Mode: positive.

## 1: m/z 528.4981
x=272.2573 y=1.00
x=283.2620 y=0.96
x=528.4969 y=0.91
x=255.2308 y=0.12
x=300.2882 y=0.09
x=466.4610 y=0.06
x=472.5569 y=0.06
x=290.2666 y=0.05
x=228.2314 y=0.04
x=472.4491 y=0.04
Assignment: Tentative composition C32H66NO4+. Estimated probability 0.53. Retention 4597 s.
Peak assignments: 528.4969 C32H66NO4+ precursor | 466.4610 C30H60NO2+ | 300.2882 C18H38NO2+ | 290.2666 C16H36NO3+ | 283.2620 C18H35O2+ | 272.2573 C16H34NO2+ | 255.2308 C16H31O2+ | 228.2314 C14H30NO+

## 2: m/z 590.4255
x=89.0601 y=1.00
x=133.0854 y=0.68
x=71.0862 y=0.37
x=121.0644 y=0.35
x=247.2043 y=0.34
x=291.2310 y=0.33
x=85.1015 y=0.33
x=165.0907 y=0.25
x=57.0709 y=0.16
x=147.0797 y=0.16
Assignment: Ion C31H60NO9+, likely [M+NH4]+ of C31H56O9; structure open. Estimated probability 0.97. Retention 4611 s.
Chance of each structure for C31H56O9 [M+NH4]+: CCCCCCCCCc1ccc(OCCOCCOCCOCCOCCOCCOCCOCCO)cc1 (0.42) | CCCCCCC(C)(C)c1ccc(OCCOCCOCCOCCOCCOCCOCCOCCO)cc1 (0.07) | CCC(C)CCC(CC)c1ccc(OCCOCCOCCOCCOCCOCCOCCOCCO)cc1 (0.03) | none of these (0.48)
Peak assignments: 291.2310 C19H31O2+ | 247.2043 C17H27O+ | 165.0907 C10H13O2+ | 147.0797 C10H11O+ | 121.0644 C8H9O+ | 85.1015 C6H13+ | 71.0862 C5H11+

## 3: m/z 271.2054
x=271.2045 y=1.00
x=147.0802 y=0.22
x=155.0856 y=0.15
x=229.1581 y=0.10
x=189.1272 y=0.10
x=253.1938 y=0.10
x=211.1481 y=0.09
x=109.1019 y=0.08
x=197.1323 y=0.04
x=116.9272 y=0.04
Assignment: Ion formula C19H27O+; adduct and structure open. Estimated probability 1.00. Retention 4714 s.
Peak assignments: 271.2045 C19H27O+ precursor | 253.1938 C19H25+ | 229.1581 C16H21O+ | 211.1481 C16H19+ | 197.1323 C15H17+ | 189.1272 C13H17O+ | 155.0856 C12H11+ | 147.0802 C10H11O+ | 109.1019 C8H13+

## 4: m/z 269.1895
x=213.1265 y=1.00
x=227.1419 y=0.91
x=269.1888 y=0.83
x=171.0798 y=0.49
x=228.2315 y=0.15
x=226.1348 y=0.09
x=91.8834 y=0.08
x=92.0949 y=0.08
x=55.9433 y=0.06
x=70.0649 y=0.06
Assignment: Ion formula C19H25O+; adduct and structure open. Estimated probability 1.00. Retention 4612 s.
Peak assignments: 269.1888 C19H25O+ precursor | 227.1419 C16H19O+ | 213.1265 C15H17O+ | 171.0798 C12H11O+

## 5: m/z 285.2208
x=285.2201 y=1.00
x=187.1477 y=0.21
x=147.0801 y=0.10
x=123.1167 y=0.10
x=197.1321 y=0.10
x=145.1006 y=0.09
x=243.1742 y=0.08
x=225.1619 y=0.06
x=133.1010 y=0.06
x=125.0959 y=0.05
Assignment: Ion formula C20H29O+; adduct and structure open. Estimated probability 1.00. Retention 4753 s.
Peak assignments: 285.2201 C20H29O+ precursor | 243.1742 C17H23O+ | 225.1619 C17H21+ | 197.1321 C15H17+ | 187.1477 C14H19+ | 147.0801 C10H11O+ | 145.1006 C11H13+ | 133.1010 C10H13+ | 125.0959 C8H13O+ | 123.1167 C9H15+

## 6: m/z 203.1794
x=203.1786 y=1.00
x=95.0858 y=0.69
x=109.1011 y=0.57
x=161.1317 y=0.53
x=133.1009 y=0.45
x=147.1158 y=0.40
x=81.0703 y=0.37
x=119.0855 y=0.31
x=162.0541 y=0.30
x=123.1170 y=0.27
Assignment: Ion formula C15H23+; adduct and structure open. Estimated probability 1.00. Retention 4713 s.
Peak assignments: 203.1786 C15H23+ precursor | 161.1317 C12H17+ | 147.1158 C11H15+ | 133.1009 C10H13+ | 123.1170 C9H15+ | 119.0855 C9H11+ | 109.1011 C8H13+ | 95.0858 C7H11+ | 81.0703 C6H9+

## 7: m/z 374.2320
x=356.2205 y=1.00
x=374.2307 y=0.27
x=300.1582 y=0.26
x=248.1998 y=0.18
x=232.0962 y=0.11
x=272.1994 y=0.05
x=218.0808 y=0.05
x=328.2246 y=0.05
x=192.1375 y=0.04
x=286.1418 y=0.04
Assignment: Ion C22H32NO4+, likely [M+H]+ of C22H31NO4; structure open. Estimated probability 0.98. Retention 4682 s.
Peak assignments: 374.2307 C22H32NO4+ precursor | 356.2205 C22H30NO3+ | 328.2246 C21H30NO2+ | 300.1582 C18H22NO3+ | 286.1418 C17H20NO3+ | 272.1994 C18H26NO+ | 248.1998 C16H26NO+ | 232.0962 C13H14NO3+ | 218.0808 C12H12NO3+ | 192.1375 C12H18NO+

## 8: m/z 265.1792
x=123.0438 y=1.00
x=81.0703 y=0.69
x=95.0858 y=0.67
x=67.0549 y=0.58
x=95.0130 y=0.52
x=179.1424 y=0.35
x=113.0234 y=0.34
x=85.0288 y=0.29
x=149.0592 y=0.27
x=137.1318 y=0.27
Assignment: Ion formula C16H25O3+; adduct and structure open. Estimated probability 0.99. Retention 4574 s.
Peak assignments: 179.1424 C12H19O+ | 149.0592 C9H9O2+ | 137.1318 C10H17+ | 123.0438 C7H7O2+ | 113.0234 C5H5O3+ | 95.0858 C7H11+ | 95.0130 C5H3O2+ | 85.0288 C4H5O2+ | 81.0703 C6H9+ | 67.0549 C5H7+

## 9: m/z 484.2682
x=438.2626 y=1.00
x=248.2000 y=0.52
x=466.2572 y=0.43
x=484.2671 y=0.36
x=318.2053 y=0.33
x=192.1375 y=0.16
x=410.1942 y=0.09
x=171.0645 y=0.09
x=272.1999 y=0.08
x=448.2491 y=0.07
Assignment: Ion formula C28H38NO6+; adduct and structure open. Estimated probability 0.98. Retention 4535 s.
Peak assignments: 484.2671 C28H38NO6+ precursor | 466.2572 C28H36NO5+ | 448.2491 C28H34NO4+ | 438.2626 C27H36NO4+ | 410.1942 C24H28NO5+ | 318.2053 C19H28NO3+ | 272.1999 C18H26NO+ | 248.2000 C16H26NO+ | 192.1375 C12H18NO+ | 171.0645 C8H11O4+

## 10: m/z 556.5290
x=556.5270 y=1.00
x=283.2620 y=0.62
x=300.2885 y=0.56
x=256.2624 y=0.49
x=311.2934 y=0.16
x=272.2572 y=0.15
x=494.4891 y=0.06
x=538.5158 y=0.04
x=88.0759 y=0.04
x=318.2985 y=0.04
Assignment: Tentative composition C34H70NO4+. Estimated probability 0.73. Retention 4657 s.
Peak assignments: 556.5270 C34H70NO4+ precursor | 538.5158 C34H68NO3+ | 494.4891 C32H64NO2+ | 318.2985 C18H40NO3+ | 311.2934 C20H39O2+ | 300.2885 C18H38NO2+ | 283.2620 C18H35O2+ | 272.2572 C16H34NO2+ | 256.2624 C16H34NO+ | 88.0759 C4H10NO+

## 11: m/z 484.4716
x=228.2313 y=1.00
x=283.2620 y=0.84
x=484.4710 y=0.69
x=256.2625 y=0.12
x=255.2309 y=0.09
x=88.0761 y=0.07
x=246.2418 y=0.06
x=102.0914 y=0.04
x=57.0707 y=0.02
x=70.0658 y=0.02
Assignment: Tentative composition C30H62NO3+. Estimated probability 0.75. Retention 4609 s.
Peak assignments: 484.4710 C30H62NO3+ precursor | 283.2620 C18H35O2+ | 256.2625 C16H34NO+ | 255.2309 C16H31O2+ | 246.2418 C14H32NO2+ | 228.2313 C14H30NO+ | 102.0914 C5H12NO+ | 88.0761 C4H10NO+

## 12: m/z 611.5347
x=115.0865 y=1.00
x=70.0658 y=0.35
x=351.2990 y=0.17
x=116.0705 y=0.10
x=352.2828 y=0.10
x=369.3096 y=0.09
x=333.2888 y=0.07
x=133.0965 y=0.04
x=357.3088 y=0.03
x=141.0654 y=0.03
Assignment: Level 3: related to the [M+H]+ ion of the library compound, CCCCCCCCCCCCCCC(=O)OC(CCCCCCC)CCCCCCC(=O)NC(CCCN)C(=O)O, with +CH2 (+14.0157 Da). Ion C36H71N2O5+, neutral C36H70N2O5. Reads as one more CH2 (methylated form or homolog). The scaffold is a hypothesis. Retention 4707 s.
Peak assignments: 369.3096 C21H41N2O3+ | 357.3088 C20H41N2O3+ | 352.2828 C21H38NO3+ | 351.2990 C21H39N2O2+ | 333.2888 C21H37N2O+ | 141.0654 C6H9N2O2+ | 133.0965 C5H13N2O2+ | 116.0705 C5H10NO2+ | 115.0865 C5H11N2O+ | 70.0658 C4H8N+

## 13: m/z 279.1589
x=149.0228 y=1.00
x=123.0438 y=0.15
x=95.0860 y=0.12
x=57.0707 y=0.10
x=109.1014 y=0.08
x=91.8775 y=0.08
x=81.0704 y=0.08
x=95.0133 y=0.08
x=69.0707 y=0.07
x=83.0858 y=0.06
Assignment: Tentative: Dibutyl phthalate (C16H22O4, [M+H]+), CCCCOC(=O)c1ccccc1C(=O)OCCCC, or a close isomer. Retention 4623 s.
Peak assignments: 149.0228 C8H5O3+ | 109.1014 C8H13+ | 95.0860 C7H11+ | 81.0704 C6H9+ | 69.0707 C5H9+ | 57.0707 C4H9+

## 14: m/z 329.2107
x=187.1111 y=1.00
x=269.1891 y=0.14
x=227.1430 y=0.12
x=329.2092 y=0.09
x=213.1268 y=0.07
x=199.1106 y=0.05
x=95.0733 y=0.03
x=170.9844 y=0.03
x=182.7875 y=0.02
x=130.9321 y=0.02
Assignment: Ion C21H29O3+, likely [M+H]+ of C21H28O3; structure open. Estimated probability 0.97. Retention 4621 s.
Chance of each structure for C21H28O3 [M+H]+: methyl 7-oxodehydroabietate, COC(=O)C1(C)CCCC2(C)c3ccc(C(C)C)cc3C(=O)CC12 (0.49) | COC(=O)C1(C)CCCC2(C)c3cc(O)c(C(C)C)cc3C=CC12 (0.14) | C=C(C)c1cc(O)cc2c1CCC1C(C)(C(=O)OC)CCCC21C (0.06) | none of these (0.31)
Peak assignments: 329.2092 C21H29O3+ precursor | 269.1891 C19H25O+ | 227.1430 C16H19O+ | 213.1268 C15H17O+ | 199.1106 C14H15O+ | 187.1111 C13H15O+

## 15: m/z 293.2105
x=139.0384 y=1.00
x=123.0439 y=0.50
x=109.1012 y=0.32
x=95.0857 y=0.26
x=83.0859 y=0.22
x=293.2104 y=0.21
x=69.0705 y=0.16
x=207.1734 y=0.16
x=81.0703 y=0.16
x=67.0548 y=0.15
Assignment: Ion formula C18H29O3+; adduct and structure open. Estimated probability 0.99. Retention 4659 s.
Peak assignments: 293.2104 C18H29O3+ precursor | 207.1734 C14H23O+ | 139.0384 C7H7O3+ | 123.0439 C7H7O2+ | 109.1012 C8H13+ | 95.0857 C7H11+ | 83.0859 C6H11+ | 81.0703 C6H9+ | 69.0705 C5H9+ | 67.0548 C5H7+

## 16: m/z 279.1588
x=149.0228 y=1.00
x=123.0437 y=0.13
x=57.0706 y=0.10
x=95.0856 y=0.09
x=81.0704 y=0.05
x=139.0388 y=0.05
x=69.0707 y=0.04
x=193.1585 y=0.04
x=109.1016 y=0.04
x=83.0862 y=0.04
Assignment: Ion C16H23O4+, likely [M+H]+ of C16H22O4; structure open. Estimated probability 1.00. Retention 4600 s.
Chance of each structure for C16H22O4 [M+H]+: Dibutyl phthalate, CCCCOC(=O)c1ccccc1C(=O)OCCCC (0.30) | Diisobutyl phthalate, CC(C)COC(=O)c1ccccc1C(=O)OCC(C)C (0.10) | Octyl hydrogen phthalate, CCCCCCCCOC(=O)c1ccccc1C(=O)O (0.04) | none of these (0.56)
Peak assignments: 193.1585 C13H21O+ | 149.0228 C8H5O3+ | 139.0388 C7H7O3+ | 123.0437 C7H7O2+ | 109.1016 C8H13+ | 95.0856 C7H11+ | 83.0862 C6H11+ | 81.0704 C6H9+ | 69.0707 C5H9+ | 57.0706 C4H9+

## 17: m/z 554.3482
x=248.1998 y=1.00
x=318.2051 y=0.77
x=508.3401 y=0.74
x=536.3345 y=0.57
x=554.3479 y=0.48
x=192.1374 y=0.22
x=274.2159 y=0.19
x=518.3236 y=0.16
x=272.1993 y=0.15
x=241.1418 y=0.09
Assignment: Tentative composition C33H48NO6+. Estimated probability 0.61. Retention 4741 s.
Peak assignments: 554.3479 C33H48NO6+ precursor | 536.3345 C33H46NO5+ | 518.3236 C33H44NO4+ | 508.3401 C32H46NO4+ | 318.2051 C19H28NO3+ | 274.2159 C18H28NO+ | 272.1993 C18H26NO+ | 248.1998 C16H26NO+ | 241.1418 C13H21O4+ | 192.1374 C12H18NO+

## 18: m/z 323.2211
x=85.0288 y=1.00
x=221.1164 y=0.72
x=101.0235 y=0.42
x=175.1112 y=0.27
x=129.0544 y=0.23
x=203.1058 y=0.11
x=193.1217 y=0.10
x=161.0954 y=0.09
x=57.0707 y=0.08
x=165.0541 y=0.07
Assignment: Ion C19H31O4+, likely [M+H]+ of C19H30O4; structure open. Estimated probability 0.92. Retention 4549 s.
Peak assignments: 221.1164 C13H17O3+ | 193.1217 C12H17O2+ | 175.1112 C12H15O+ | 165.0541 C9H9O3+ | 161.0954 C11H13O+ | 129.0544 C6H9O3+ | 101.0235 C4H5O3+ | 85.0288 C4H5O2+ | 57.0707 C4H9+

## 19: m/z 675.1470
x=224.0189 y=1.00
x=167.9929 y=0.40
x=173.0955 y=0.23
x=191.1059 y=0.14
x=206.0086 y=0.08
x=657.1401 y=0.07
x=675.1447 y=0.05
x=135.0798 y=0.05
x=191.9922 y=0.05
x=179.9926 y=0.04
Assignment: Formula C24H29F3N2O17 ([M+H]+), rings plus double bonds: 10. No structure assigned. Retention 4744 s.
Peak assignments: 675.1447 C24H30F3N2O17+ precursor | 657.1401 C24H28F3N2O16+ | 191.1059 C12H15O2+ | 173.0955 C12H13O+ | 135.0798 C9H11O+

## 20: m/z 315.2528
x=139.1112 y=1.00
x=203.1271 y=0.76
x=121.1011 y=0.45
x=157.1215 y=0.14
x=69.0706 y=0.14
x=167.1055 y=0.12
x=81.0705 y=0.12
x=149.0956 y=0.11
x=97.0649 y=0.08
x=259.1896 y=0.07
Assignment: Neutral formula C18H34O4 ([M+H]+); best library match Dibutyl sebacate, SMILES O=C(CCCCCCCCC(=O)OCCCC)OCCCC. Retention 4762 s.
Peak assignments: 259.1896 C14H27O4+ (piece *OC(=O)CCCCCCCCC(=O)OCCCC) | 203.1271 C10H19O4+ | 167.1055 C10H15O2+ | 157.1215 C9H17O2+ (piece *CCCCC(=O)OCCCC) | 149.0956 C10H13O+ | 139.1112 C9H15O+ | 121.1011 C9H13+ | 97.0649 C6H9O+ | 81.0705 C6H9+ | 69.0706 C5H9+

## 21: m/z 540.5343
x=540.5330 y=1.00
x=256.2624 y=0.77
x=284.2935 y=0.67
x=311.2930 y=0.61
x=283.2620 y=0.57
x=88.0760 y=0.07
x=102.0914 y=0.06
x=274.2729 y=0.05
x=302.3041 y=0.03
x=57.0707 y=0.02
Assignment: Ion formula C34H70NO3+; adduct and structure open. Estimated probability 0.99. Retention 4718 s.
Peak assignments: 540.5330 C34H70NO3+ precursor | 311.2930 C20H39O2+ | 302.3041 C18H40NO2+ | 284.2935 C18H38NO+ | 283.2620 C18H35O2+ | 274.2729 C16H36NO2+ | 256.2624 C16H34NO+ | 102.0914 C5H12NO+ | 88.0760 C4H10NO+

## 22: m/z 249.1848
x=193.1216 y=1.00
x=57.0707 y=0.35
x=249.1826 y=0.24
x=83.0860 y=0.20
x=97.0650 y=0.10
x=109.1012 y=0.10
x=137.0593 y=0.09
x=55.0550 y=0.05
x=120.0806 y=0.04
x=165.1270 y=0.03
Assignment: Ion C16H25O2+, likely [M+H]+ of C16H24O2; structure open. Estimated probability 0.94. Retention 4699 s.
Peak assignments: 249.1826 C16H25O2+ precursor | 193.1216 C12H17O2+ | 137.0593 C8H9O2+ | 109.1012 C8H13+ | 97.0650 C6H9O+ | 83.0860 C6H11+ | 57.0707 C4H9+ | 55.0550 C4H7+

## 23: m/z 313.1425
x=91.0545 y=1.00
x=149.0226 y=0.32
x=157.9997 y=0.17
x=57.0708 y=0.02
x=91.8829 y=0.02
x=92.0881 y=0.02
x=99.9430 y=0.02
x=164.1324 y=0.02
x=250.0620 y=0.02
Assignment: [M+H]+ of C19H20O4: Benzyl butyl phthalate, CCCCOC(=O)c1ccccc1C(=O)OCc1ccccc1, or an isomer much like it. Estimated probability 0.93. Retention 4574 s.
Chance of each structure for C19H20O4 [M+H]+: Benzyl butyl phthalate, CCCCOC(=O)c1ccccc1C(=O)OCc1ccccc1 (0.93) | none of these (0.07)
Peak assignments: 149.0226 C8H5O3+ | 91.0545 C7H7+

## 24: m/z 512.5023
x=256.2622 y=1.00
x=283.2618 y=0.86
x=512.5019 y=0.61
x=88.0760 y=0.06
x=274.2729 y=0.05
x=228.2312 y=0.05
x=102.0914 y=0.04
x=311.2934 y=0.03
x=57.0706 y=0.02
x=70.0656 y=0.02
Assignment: Ion formula C32H66NO3+; adduct and structure open. Estimated probability 0.99. Retention 4666 s.
Peak assignments: 512.5019 C32H66NO3+ precursor | 283.2618 C18H35O2+ | 274.2729 C16H36NO2+ | 256.2622 C16H34NO+ | 228.2312 C14H30NO+ | 102.0914 C5H12NO+ | 88.0760 C4H10NO+

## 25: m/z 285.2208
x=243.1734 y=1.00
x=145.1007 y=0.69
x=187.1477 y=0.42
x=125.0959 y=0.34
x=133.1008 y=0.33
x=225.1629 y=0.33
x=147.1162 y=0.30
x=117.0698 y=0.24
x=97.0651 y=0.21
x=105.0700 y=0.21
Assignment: Ion formula C20H29O+; adduct and structure open. Estimated probability 0.99. Retention 4718 s.
Peak assignments: 243.1734 C17H23O+ | 225.1629 C17H21+ | 187.1477 C14H19+ | 147.1162 C11H15+ | 145.1007 C11H13+ | 133.1008 C10H13+ | 125.0959 C8H13O+ | 117.0698 C9H9+ | 105.0700 C8H9+ | 97.0651 C6H9O+

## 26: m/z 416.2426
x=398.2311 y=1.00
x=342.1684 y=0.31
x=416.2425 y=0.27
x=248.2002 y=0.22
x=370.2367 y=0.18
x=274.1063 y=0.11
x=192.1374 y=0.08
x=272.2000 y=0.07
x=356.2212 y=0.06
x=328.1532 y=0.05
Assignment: Ion C24H34NO5+, likely [M+H]+ of C24H33NO5; structure open. Estimated probability 0.97. Retention 4617 s.
Peak assignments: 416.2425 C24H34NO5+ precursor | 398.2311 C24H32NO4+ | 370.2367 C23H32NO3+ | 356.2212 C22H30NO3+ | 342.1684 C20H24NO4+ | 328.1532 C19H22NO4+ | 274.1063 C15H16NO4+ | 272.2000 C18H26NO+ | 248.2002 C16H26NO+ | 192.1374 C12H18NO+

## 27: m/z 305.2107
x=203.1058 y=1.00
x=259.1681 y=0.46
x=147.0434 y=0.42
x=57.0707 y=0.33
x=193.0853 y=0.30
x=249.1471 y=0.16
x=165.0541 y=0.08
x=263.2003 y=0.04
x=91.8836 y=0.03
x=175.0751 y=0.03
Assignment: Ion C19H29O3+, likely [M+H]+ of C19H28O3; structure open. Estimated probability 1.00. Retention 4686 s.
Chance of each structure for C19H28O3 [M+H]+: ethyl (E)-3-(3,5-ditert-butyl-4-hydroxyphenyl)prop-2-enoate, CCOC(=O)C=Cc1cc(C(C)(C)C)c(O)c(C(C)(C)C)c1 (0.28) | none of these (0.72)
Peak assignments: 259.1681 C17H23O2+ | 249.1471 C15H21O3+ | 203.1058 C13H15O2+ | 193.0853 C11H13O3+ | 165.0541 C9H9O3+ | 147.0434 C9H7O2+ | 57.0707 C4H9+

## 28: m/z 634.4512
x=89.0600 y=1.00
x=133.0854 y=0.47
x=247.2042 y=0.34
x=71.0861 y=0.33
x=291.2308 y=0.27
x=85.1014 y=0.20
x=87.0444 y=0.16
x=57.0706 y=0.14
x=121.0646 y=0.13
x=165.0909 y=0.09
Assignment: Level 3: C33H60O10 | [M+NH4]+ | Nonoxynol-9 or isomer | CCCCCCCCCc1ccc(OCCOCCOCCOCCOCCOCCOCCOCCOCCO)cc1. Retention 4608 s.
Peak assignments: 291.2308 C19H31O2+ | 247.2042 C17H27O+ | 165.0909 C10H13O2+ | 133.0854 C6H13O3+ | 121.0646 C8H9O+ | 89.0600 C4H9O2+ | 87.0444 C4H7O2+ | 85.1014 C6H13+ | 71.0861 C5H11+ | 57.0706 C4H9+

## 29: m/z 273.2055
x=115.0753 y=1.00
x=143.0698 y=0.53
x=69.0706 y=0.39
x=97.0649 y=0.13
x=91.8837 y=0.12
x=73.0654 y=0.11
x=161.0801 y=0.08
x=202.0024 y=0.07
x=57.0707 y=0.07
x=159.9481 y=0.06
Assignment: Ion C15H29O4+, likely [M+H]+ of C15H28O4; structure open. Estimated probability 0.97. Retention 4628 s.
Peak assignments: 161.0801 C7H13O4+ | 143.0698 C7H11O3+ | 115.0753 C6H11O2+ | 97.0649 C6H9O+ | 73.0654 C4H9O+ | 69.0706 C5H9+ | 57.0707 C4H9+

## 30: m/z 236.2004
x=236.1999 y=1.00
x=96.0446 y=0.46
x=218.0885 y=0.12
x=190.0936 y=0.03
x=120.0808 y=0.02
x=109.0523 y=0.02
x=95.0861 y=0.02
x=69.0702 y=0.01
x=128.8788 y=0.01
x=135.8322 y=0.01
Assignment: Ion formula C15H26NO+; adduct and structure open. Estimated probability 0.99. Retention 4582 s.
Peak assignments: 236.1999 C15H26NO+ precursor | 120.0808 C8H10N+ | 96.0446 C5H6NO+

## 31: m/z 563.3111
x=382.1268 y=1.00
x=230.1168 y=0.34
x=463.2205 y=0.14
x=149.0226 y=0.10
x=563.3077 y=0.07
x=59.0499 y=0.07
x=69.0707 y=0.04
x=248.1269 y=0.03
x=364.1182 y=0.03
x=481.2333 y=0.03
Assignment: Not annotated. Retention 4598 s.

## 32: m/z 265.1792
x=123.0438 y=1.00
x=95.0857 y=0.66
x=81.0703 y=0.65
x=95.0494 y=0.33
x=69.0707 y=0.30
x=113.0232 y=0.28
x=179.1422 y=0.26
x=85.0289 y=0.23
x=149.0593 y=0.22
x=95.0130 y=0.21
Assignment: Ion formula C16H25O3+; adduct and structure open. Estimated probability 0.99. Retention 4528 s.
Peak assignments: 179.1422 C12H19O+ | 149.0593 C9H9O2+ | 123.0438 C7H7O2+ | 113.0232 C5H5O3+ | 95.0857 C7H11+ | 95.0494 C6H7O+ | 95.0130 C5H3O2+ | 85.0289 C4H5O2+ | 81.0703 C6H9+ | 69.0707 C5H9+

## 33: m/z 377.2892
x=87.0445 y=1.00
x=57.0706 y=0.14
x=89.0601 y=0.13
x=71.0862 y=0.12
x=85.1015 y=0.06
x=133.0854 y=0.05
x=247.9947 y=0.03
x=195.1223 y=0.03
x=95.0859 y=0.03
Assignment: Ion C20H41O6+, likely [M+H]+ of C20H40O6; structure open. Estimated probability 0.97. Retention 4650 s.
Chance of each structure for C20H40O6 [M+H]+: 2-[2-[2-(2-decoxyethoxy)ethoxy]ethoxy]ethyl acetate, CCCCCCCCCCOCCOCCOCCOCCOC(C)=O (0.33) | none of these (0.67)
Peak assignments: 133.0854 C6H13O3+ | 89.0601 C4H9O2+ | 87.0445 C4H7O2+ | 85.1015 C6H13+ | 71.0862 C5H11+ | 57.0706 C4H9+

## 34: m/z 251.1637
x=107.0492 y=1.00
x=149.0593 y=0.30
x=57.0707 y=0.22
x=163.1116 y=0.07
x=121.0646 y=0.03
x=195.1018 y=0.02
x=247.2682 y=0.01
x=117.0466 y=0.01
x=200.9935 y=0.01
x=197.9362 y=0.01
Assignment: Ion C15H23O3+, likely [M+H]+ of C15H22O3; structure open. Estimated probability 1.00. Retention 4654 s.
Chance of each structure for C15H22O3 [M+H]+: ethyl 3-(3-tert-butyl-4-hydroxyphenyl)propanoate, CCOC(=O)CCc1ccc(O)c(C(C)(C)C)c1 (in silico) (0.16) | none of these (0.84)
Peak assignments: 163.1116 C11H15O+ | 149.0593 C9H9O2+ | 107.0492 C7H7O+ | 57.0707 C4H9+

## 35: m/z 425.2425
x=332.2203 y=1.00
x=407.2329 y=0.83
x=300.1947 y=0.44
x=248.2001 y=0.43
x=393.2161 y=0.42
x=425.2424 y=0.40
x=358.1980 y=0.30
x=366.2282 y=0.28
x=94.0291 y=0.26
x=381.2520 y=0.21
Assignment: Ion formula C25H33N2O4+; adduct and structure open. Estimated probability 0.94. Retention 4577 s.
Peak assignments: 425.2424 C25H33N2O4+ precursor | 407.2329 C25H31N2O3+ | 393.2161 C24H29N2O3+ | 381.2520 C24H33N2O2+ | 366.2282 C23H30N2O2+• | 358.1980 C21H28NO4+ | 332.2203 C20H30NO3+ | 300.1947 C19H26NO2+ | 248.2001 C16H26NO+ | 94.0291 C5H4NO+

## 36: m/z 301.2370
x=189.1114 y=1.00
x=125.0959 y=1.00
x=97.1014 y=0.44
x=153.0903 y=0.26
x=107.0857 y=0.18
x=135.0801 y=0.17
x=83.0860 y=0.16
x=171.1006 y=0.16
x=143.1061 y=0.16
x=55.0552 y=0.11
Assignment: Ion C17H33O4+, likely [M+H]+ of C17H32O4; structure open. Estimated probability 0.99. Retention 4716 s.
Chance of each structure for C17H32O4 [M+H]+: Dibutyl nonanedioate, CCCCOC(=O)CCCCCCCC(=O)OCCCC (0.09) | bis(2-methylpropyl) nonanedioate, CC(C)COC(=O)CCCCCCCC(=O)OCC(C)C (0.04) | none of these (0.87)
Peak assignments: 189.1114 C9H17O4+ | 171.1006 C9H15O3+ | 153.0903 C9H13O2+ | 143.1061 C8H15O2+ | 135.0801 C9H11O+ | 125.0959 C8H13O+ | 107.0857 C8H11+ | 97.1014 C7H13+ | 83.0860 C6H11+

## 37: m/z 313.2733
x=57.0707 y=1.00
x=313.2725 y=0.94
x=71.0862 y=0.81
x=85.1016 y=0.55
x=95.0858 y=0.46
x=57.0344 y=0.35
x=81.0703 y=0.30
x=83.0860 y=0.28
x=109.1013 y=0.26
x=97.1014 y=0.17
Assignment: Ion formula C19H37O3+; adduct and structure open. Estimated probability 1.00. Retention 4743 s.
Peak assignments: 313.2725 C19H37O3+ precursor | 109.1013 C8H13+ | 97.1014 C7H13+ | 95.0858 C7H11+ | 85.1016 C6H13+ | 83.0860 C6H11+ | 81.0703 C6H9+ | 71.0862 C5H11+ | 57.0707 C4H9+ | 57.0344 C3H5O+

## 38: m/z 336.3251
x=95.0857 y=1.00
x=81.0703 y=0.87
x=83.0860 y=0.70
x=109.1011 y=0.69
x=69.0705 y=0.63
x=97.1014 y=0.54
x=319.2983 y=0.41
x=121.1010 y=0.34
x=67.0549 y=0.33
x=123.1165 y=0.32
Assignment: Ion C22H42NO+, likely [M+H]+ of C22H41NO; structure open. Estimated probability 0.93. Retention 4659 s.
Peak assignments: 319.2983 C22H39O+ | 123.1165 C9H15+ | 121.1010 C9H13+ | 109.1011 C8H13+ | 97.1014 C7H13+ | 95.0857 C7H11+ | 83.0860 C6H11+ | 81.0703 C6H9+ | 69.0705 C5H9+ | 67.0549 C5H7+

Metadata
Source: Streptomyces coelicolor
Acquired on: Diones UltiMate 3000
Preparation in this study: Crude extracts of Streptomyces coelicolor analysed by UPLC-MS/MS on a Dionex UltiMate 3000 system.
Title: Streptomyces data August 2019
Repository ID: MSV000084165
